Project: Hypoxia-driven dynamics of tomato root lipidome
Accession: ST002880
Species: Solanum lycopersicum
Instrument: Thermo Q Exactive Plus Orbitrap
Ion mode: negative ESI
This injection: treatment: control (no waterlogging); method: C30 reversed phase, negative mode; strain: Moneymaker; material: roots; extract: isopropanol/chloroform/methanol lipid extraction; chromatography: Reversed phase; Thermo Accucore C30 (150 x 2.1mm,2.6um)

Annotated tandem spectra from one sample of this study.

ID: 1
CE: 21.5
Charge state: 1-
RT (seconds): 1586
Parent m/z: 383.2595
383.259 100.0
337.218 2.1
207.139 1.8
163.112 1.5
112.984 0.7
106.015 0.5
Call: Ion C25H35O3-, likely [M-H]- of C25H36O3; structure open. Class: Benzene and substituted derivatives.
Peaks: 383.259 precursor; 337.218 C23H29O2-; 207.139 C13H19O2-; 163.112 C11H15O-
Ranked candidates for C25H36O3 [M-H]-: 0.06 CCOCc1cc(Cc2cc(C)cc(C(C)(C)C)c2O)c(O)c(C(C)(C)C)c1 (in silico); 0.05 CCOCc1cc(C(C)(C)C)cc(Cc2cc(C(C)(C)C)cc(C)c2O)c1O (in silico); 0.04 CCOC(c1cc(C)cc(C(C)(C)C)c1O)c1cc(C)cc(C(C)(C)C)c1O; 0.85 not listed

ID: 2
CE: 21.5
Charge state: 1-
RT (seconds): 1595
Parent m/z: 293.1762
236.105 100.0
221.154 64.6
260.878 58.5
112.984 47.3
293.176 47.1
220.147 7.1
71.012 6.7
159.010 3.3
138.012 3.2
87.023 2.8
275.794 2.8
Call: Ion C17H25O4-, likely [M-H]- of C17H26O4; structure open.
Peaks: 293.176 precursor; 236.105 C13H16O4-•; 221.154 C14H21O2-
Ranked candidates for C17H26O4 [M-H]-: 0.36 CC(C)(C)C1=CC(O)(CCC(=O)O)C=C(C(C)(C)C)C1=O; 0.04 CCOC(=O)C1=CC(O)(C(C)(C)C)C(=O)C(C(C)(C)C)=C1; 0.04 (3,5-ditert-butyl-4-hydroxyphenyl) 3-hydroxypropanoate, CC(C)(C)c1cc(OC(=O)CCO)cc(C(C)(C)C)c1O; 0.56 not listed

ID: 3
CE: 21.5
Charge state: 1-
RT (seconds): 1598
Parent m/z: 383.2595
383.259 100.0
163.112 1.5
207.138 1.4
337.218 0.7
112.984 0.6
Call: Ion C25H35O3-, likely [M-H]- of C25H36O3; structure open. Class: Benzene and substituted derivatives.
Peaks: 383.259 precursor; 337.218 C23H29O2-; 207.138 C13H19O2-; 163.112 C11H15O-
Ranked candidates for C25H36O3 [M-H]-: 0.06 CCOCc1cc(Cc2cc(C)cc(C(C)(C)C)c2O)c(O)c(C(C)(C)C)c1 (in silico); 0.05 CCOCc1cc(C(C)(C)C)cc(Cc2cc(C(C)(C)C)cc(C)c2O)c1O (in silico); 0.04 CCOC(c1cc(C)cc(C(C)(C)C)c1O)c1cc(C)cc(C(C)(C)C)c1O; 0.85 not listed

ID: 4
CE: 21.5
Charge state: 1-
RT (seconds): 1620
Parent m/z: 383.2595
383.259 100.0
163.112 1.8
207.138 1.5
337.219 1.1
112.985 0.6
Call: Ion C25H35O3-, likely [M-H]- of C25H36O3; structure open. Class: Benzene and substituted derivatives.
Peaks: 383.259 precursor; 207.138 C13H19O2-; 163.112 C11H15O-
Ranked candidates for C25H36O3 [M-H]-: 0.06 CCOCc1cc(Cc2cc(C)cc(C(C)(C)C)c2O)c(O)c(C(C)(C)C)c1 (in silico); 0.05 CCOCc1cc(C(C)(C)C)cc(Cc2cc(C(C)(C)C)cc(C)c2O)c1O (in silico); 0.04 CCOC(c1cc(C)cc(C(C)(C)C)c1O)c1cc(C)cc(C(C)(C)C)c1O; 0.85 not listed

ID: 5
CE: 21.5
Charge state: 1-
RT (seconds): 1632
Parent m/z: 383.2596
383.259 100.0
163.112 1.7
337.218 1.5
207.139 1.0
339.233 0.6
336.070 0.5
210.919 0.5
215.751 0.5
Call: Ion C25H35O3-, likely [M-H]- of C25H36O3; structure open.
Peaks: 383.259 precursor; 339.233 C23H31O2-; 207.139 C13H19O2-; 163.112 C11H15O-

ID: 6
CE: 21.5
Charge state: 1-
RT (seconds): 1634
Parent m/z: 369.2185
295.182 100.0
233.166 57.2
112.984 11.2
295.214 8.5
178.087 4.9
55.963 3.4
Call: Ion formula probably C22H29N2O3-.
Peaks: 295.182 C19H23N2O-; 233.166 C14H21N2O-; 178.087 C10H12NO2-

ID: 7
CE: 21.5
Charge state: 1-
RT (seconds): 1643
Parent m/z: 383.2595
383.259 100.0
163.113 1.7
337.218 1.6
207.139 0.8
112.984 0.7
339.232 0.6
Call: Ion C25H35O3-, likely [M-H]- of C25H36O3; structure open.
Peaks: 383.259 precursor; 339.232 C23H31O2-; 337.218 C23H29O2-; 207.139 C13H19O2-; 163.113 C11H15O-
Ranked candidates for C25H36O3 [M-H]-: 0.06 CCOCc1cc(Cc2cc(C)cc(C(C)(C)C)c2O)c(O)c(C(C)(C)C)c1 (in silico); 0.05 CCOCc1cc(C(C)(C)C)cc(Cc2cc(C(C)(C)C)cc(C)c2O)c1O (in silico); 0.04 CCOC(c1cc(C)cc(C(C)(C)C)c1O)c1cc(C)cc(C(C)(C)C)c1O; 0.85 not listed

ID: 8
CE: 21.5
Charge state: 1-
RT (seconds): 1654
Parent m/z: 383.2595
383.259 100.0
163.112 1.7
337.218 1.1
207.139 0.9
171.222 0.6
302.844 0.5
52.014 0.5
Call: Ion C25H35O3-, likely [M-H]- of C25H36O3; structure open. Class: Benzene and substituted derivatives.
Peaks: 383.259 precursor; 337.218 C23H29O2-; 207.139 C13H19O2-; 163.112 C11H15O-

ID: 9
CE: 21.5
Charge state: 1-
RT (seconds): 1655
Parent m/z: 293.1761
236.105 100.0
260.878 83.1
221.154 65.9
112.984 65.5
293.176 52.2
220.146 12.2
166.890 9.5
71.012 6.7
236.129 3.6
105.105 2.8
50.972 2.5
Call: Ion C17H25O4-, likely [M-H]- of C17H26O4; structure open.
Peaks: 293.176 precursor; 236.105 C13H16O4-•; 221.154 C14H21O2-; 220.146 C14H20O2-•

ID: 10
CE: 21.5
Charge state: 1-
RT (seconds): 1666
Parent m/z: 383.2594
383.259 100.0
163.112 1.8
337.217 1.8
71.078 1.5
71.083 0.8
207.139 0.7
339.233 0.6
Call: Ion C25H35O3-, likely [M-H]- of C25H36O3; structure open. Class: Benzene and substituted derivatives.
Peaks: 383.259 precursor; 339.233 C23H31O2-; 337.217 C23H29O2-; 207.139 C13H19O2-; 163.112 C11H15O-

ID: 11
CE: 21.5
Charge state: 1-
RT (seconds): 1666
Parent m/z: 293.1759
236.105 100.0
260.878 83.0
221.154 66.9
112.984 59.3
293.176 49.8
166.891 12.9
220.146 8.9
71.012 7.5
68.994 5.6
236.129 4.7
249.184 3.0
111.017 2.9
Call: Ion C17H25O4-, likely [M-H]- of C17H26O4; structure open.
Peaks: 293.176 precursor; 236.105 C13H16O4-•; 221.154 C14H21O2-

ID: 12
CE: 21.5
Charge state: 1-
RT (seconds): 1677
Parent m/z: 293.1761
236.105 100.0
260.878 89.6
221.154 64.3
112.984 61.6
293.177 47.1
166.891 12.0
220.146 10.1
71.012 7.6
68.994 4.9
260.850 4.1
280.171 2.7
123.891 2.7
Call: Ion C17H25O4-, likely [M-H]- of C17H26O4; structure open.
Peaks: 293.177 precursor; 236.105 C13H16O4-•; 221.154 C14H21O2-; 220.146 C14H20O2-•
